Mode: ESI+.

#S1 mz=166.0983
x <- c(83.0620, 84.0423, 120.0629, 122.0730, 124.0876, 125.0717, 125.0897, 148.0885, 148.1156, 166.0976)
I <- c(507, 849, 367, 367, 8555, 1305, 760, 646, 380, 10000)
C8H12N3O+; most likely C8H11N3O as [M+H]+. No structure assigned. Confidence 0.95. Retention 541 s.
Assigned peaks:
- 166.0976 C8H12N3O+ (precursor)
- 148.0885 C8H10N3+
- 125.0717 C6H9N2O+
- 124.0876 C6H10N3+
- 83.0620 C4H7N2+
Candidates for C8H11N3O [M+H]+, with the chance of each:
- 0.05 N-(4,6-dimethylpyrimidin-2-yl)acetamide, CC(=O)Nc1nc(C)cc(C)n1
- 0.05 N-(2,5-dimethylpyrimidin-4-yl)acetamide, CC(=O)Nc1nc(C)ncc1C (in silico)
- 0.90 none of these

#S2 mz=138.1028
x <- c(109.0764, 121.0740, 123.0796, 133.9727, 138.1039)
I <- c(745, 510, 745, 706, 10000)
C7H12N3+; most likely C7H11N3 as [M+H]+. No structure assigned. Confidence 0.94. Retention 496 s.
Assigned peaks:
- 138.1039 C7H12N3+ (precursor)
- 109.0764 C6H9N2+
Candidates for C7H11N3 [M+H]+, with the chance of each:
- 0.10 2,4,6-triaminotoluene, Cc1c(N)cc(N)cc1N
- 0.90 none of these

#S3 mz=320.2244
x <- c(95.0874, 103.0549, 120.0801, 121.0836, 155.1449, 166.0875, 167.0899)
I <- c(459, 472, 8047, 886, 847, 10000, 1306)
Level 3: C19H29NO3 | [M+H]+ | Phe-C10:0 or isomer | O=C(CCCCCCCCC)NC(Cc1ccccc1)C(=O)O. Retention 274 s.
Assigned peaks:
- 166.0875 C9H12NO2+
- 155.1449 C10H19O+
- 120.0801 C8H10N+
- 103.0549 C8H7+
- 95.0874 C7H11+

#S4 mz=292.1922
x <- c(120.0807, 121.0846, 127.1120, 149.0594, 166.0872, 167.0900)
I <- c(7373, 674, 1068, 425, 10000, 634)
[M+H]+ of Phe-C8:0 (C17H25NO3); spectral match. CCCCCCCC(=O)NC(Cc1ccccc1)C(=O)O. Retention 232 s.
Assigned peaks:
- 166.0872 C9H12NO2+ (*NC(Cc1ccccc1)C(=O)O)
- 149.0594 C9H9O2+ (*C(Cc1ccccc1)C(=O)O)
- 127.1120 C8H15O+ (*C(=O)CCCCCCC)
- 120.0807 C8H10N+ phenylalanine immonium

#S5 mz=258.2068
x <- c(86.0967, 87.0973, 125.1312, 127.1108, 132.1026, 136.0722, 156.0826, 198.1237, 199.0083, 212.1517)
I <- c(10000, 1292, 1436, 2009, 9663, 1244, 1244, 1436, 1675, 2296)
C14H28NO3+; most likely C14H27NO3 as [M+H]+. No structure assigned. Confidence 0.93. Retention 231 s.
Assigned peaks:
- 132.1026 C6H14NO2+
- 127.1108 C8H15O+
- 125.1312 C9H17+
- 86.0967 C5H12N+

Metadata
Organism listed for the study: Escherichia coli
MS platform: maXis 4G
Extract: solid-phase extraction, methanol eluate
Medium: tryptic soy broth
Material: culture supernatant
Title: AMG Bloom Attack
MassIVE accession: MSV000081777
